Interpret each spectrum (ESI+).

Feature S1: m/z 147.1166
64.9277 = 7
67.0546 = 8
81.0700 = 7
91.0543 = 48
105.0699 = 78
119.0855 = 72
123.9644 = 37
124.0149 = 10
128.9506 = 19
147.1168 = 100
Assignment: Ion formula C11H15+; adduct and structure open. Elutes at 329 s.
Peak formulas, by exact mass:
m/z 67.0546 C5H7+ (C6H8 lost)
m/z 81.0700 C6H9+ (C5H6 lost)
m/z 91.0543 C7H7+ (C4H8 lost)
m/z 105.0699 C8H9+ (C3H6 lost)
m/z 119.0855 C9H11+ (C2H4 lost)
m/z 147.1168 C11H15+ (precursor)

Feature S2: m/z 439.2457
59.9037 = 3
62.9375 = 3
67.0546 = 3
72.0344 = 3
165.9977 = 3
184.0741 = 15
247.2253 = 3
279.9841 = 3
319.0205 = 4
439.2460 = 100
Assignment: Unassigned. Elutes at 368 s.

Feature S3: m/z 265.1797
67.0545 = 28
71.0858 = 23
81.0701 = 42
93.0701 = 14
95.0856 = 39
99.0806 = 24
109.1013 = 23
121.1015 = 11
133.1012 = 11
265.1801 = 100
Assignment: Level 3: related to FA 18:3;O, with -C2H6 (-30.0470 Da). Ion C16H25O3+, neutral C16H24O3. The formula is firmer than the structure. Elutes at 352 s.
Peak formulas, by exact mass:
m/z 67.0545 C5H7+ (C11H18O3 lost)
m/z 71.0858 C5H11+ (C11H14O3 lost)
m/z 81.0701 C6H9+ (C10H16O3 lost)
m/z 93.0701 C7H9+ (C9H16O3 lost)
m/z 95.0856 C7H11+ (C9H14O3 lost)
m/z 99.0806 C6H11O+ (C10H14O2 lost)
m/z 109.1013 C8H13+ (C8H12O3 lost)
m/z 121.1015 C9H13+ (C7H12O3 lost)
m/z 133.1012 C10H13+ (C6H12O3 lost)
m/z 265.1801 C16H25O3+ (precursor)

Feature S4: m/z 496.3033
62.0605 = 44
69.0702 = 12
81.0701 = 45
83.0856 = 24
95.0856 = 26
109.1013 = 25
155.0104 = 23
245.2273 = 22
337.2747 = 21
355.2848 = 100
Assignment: Ion formula C23H47NO8P+; adduct and structure open. Likely class: Glycerophospholipids. Elutes at 331 s.
Peak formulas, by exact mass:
m/z 62.0605 C2H8NO+
m/z 69.0702 C5H9+
m/z 81.0701 C6H9+
m/z 83.0856 C6H11+
m/z 95.0856 C7H11+
m/z 109.1013 C8H13+
m/z 155.0104 C3H8O5P+
m/z 245.2273 C18H29+
m/z 337.2747 C21H37O3+ (C2H10NO5P lost)
m/z 355.2848 C21H39O4+ (C2H8NO4P lost)

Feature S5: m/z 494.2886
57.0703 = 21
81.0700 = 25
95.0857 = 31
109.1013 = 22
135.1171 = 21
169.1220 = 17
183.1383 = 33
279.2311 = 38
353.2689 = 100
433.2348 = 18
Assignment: Ion formula C23H45NO8P+; adduct and structure open. Likely class: Glycerophospholipids. Elutes at 316 s.
Peak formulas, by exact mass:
m/z 57.0703 C4H9+
m/z 81.0700 C6H9+
m/z 95.0857 C7H11+
m/z 109.1013 C8H13+
m/z 135.1171 C10H15+
m/z 169.1220 C10H17O2+
m/z 183.1383 C11H19O2+
m/z 279.2311 C18H31O2+
m/z 353.2689 C21H37O4+ (C2H8NO4P lost)
m/z 433.2348 C21H38O7P+ (C2H7NO lost)

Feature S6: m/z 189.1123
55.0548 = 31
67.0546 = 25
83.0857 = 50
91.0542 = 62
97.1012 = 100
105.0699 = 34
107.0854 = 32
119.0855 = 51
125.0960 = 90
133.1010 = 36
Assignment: Ion formula C9H17O4+; adduct and structure open. This ion alone may not settle the call. Elutes at 337 s.
Peak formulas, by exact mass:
m/z 55.0548 C4H7+ (C5H10O4 lost)
m/z 67.0546 C5H7+ (C4H10O4 lost)
m/z 83.0857 C6H11+ (C3H6O4 lost)
m/z 91.0542 C7H7+ (C2H10O4 lost)
m/z 97.1012 C7H13+ (C2H4O4 lost)
m/z 105.0699 C8H9+ (CH8O4 lost)
m/z 107.0854 C8H11+ (CH6O4 lost)
m/z 125.0960 C8H13O+ (CH2O2 + H2O lost)

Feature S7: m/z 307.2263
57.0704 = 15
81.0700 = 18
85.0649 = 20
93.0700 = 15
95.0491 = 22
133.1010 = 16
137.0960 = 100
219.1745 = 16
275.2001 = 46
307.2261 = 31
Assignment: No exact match. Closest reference: FA 18:4 ethyl ester ([M+H]+ 305.2475), shifted by +1.9793 (+O -CH2). Ion C19H31O3+, neutral C19H30O3. The link is tentative. Elutes at 379 s.
Peak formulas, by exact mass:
m/z 57.0704 C4H9+
m/z 81.0700 C6H9+
m/z 85.0649 C5H9O+
m/z 93.0700 C7H9+
m/z 95.0491 C6H7O+
m/z 133.1010 C10H13+ (C9H18O3 lost)
m/z 137.0960 C9H13O+ (C10H18O2 lost)
m/z 219.1745 C15H23O+ (C4H8O2 lost)
m/z 307.2261 C19H31O3+ (precursor)

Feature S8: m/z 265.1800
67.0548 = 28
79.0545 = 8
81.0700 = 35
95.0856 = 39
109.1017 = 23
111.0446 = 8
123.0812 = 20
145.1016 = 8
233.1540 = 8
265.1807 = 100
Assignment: Ion formula C16H25O3+; adduct and structure open. Elutes at 318 s.
Peak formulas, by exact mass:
m/z 67.0548 C5H7+ (C11H18O3 lost)
m/z 79.0545 C6H7+ (C10H18O3 lost)
m/z 81.0700 C6H9+ (C10H16O3 lost)
m/z 95.0856 C7H11+ (C9H14O3 lost)
m/z 109.1017 C8H13+ (C8H12O3 lost)
m/z 111.0446 C6H7O2+ (C10H18O lost)
m/z 123.0812 C8H11O+ (C8H14O2 lost)
m/z 145.1016 C11H13+ (C5H12O3 lost)
m/z 233.1540 C15H21O2+ (CH4O lost)
m/z 265.1807 C16H25O3+ (precursor)

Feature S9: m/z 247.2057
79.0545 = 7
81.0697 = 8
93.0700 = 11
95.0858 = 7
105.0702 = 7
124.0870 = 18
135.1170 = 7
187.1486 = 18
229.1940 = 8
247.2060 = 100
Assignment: Ion formula C17H27O+; adduct and structure open. Elutes at 355 s.
Peak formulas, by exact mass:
m/z 79.0545 C6H7+ (C11H20O lost)
m/z 81.0697 C6H9+ (C11H18O lost)
m/z 93.0700 C7H9+ (C10H18O lost)
m/z 95.0858 C7H11+ (C10H16O lost)
m/z 105.0702 C8H9+ (C9H18O lost)
m/z 135.1170 C10H15+ (C7H12O lost)
m/z 187.1486 C14H19+ (C3H8O lost)
m/z 247.2060 C17H27O+ (precursor)

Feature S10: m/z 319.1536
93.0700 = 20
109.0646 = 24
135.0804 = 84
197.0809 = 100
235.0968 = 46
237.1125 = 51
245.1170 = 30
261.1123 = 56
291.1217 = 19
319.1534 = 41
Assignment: Likely formula C18H22O5 ([M+H]+, ion C18H23O5+). Elutes at 313 s.
Peak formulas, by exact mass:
m/z 93.0700 C7H9+
m/z 109.0646 C7H9O+
m/z 135.0804 C9H11O+ (C9H12O4 lost)
m/z 197.0809 C10H13O4+ (C8H10O lost)
m/z 235.0968 C13H15O4+ (C5H8O lost)
m/z 237.1125 C13H17O4+ (C5H6O lost)
m/z 245.1170 C15H17O3+ (C3H6O2 lost)
m/z 261.1123 C15H17O4+ (C3H6O lost)
m/z 291.1217 C16H19O5+ (C2H4 lost)
m/z 319.1534 C18H23O5+ (precursor)

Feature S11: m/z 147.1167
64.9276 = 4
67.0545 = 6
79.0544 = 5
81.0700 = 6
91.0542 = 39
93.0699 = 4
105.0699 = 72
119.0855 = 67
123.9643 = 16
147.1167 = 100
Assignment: Ion formula C11H15+; adduct and structure open. Elutes at 384 s.
Peak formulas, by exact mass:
m/z 67.0545 C5H7+ (C6H8 lost)
m/z 79.0544 C6H7+ (C5H8 lost)
m/z 81.0700 C6H9+ (C5H6 lost)
m/z 91.0542 C7H7+ (C4H8 lost)
m/z 93.0699 C7H9+ (C4H6 lost)
m/z 105.0699 C8H9+ (C3H6 lost)
m/z 119.0855 C9H11+ (C2H4 lost)
m/z 147.1167 C11H15+ (precursor)

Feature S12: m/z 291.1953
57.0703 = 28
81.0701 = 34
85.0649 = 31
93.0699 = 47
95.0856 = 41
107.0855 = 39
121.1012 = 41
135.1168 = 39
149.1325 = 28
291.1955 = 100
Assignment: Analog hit: FA 18:3;O | [M+H-H2O]+ | delta +13.9793 | +O -H2. That gives C18H27O3+. Most simply CH2 oxidized to a carbonyl, position undetermined. The scaffold is a hypothesis. Elutes at 346 s.
Peak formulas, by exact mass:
m/z 57.0703 C4H9+
m/z 81.0701 C6H9+
m/z 85.0649 C5H9O+
m/z 93.0699 C7H9+ (C11H18O3 lost)
m/z 95.0856 C7H11+ (C11H16O3 lost)
m/z 107.0855 C8H11+ (C10H16O3 lost)
m/z 121.1012 C9H13+ (C9H14O3 lost)
m/z 135.1168 C10H15+ (C8H12O3 lost)
m/z 149.1325 C11H17+ (C7H10O3 lost)
m/z 291.1955 C18H27O3+ (precursor)

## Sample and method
Organism: Mus musculus
Instrument: Q Exactive
Extract: methanol-water (1:1)
Sex: female
Material: kidney
Method: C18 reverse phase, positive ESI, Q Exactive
Title: ABX 3D Mouse Plates 17-21
Repository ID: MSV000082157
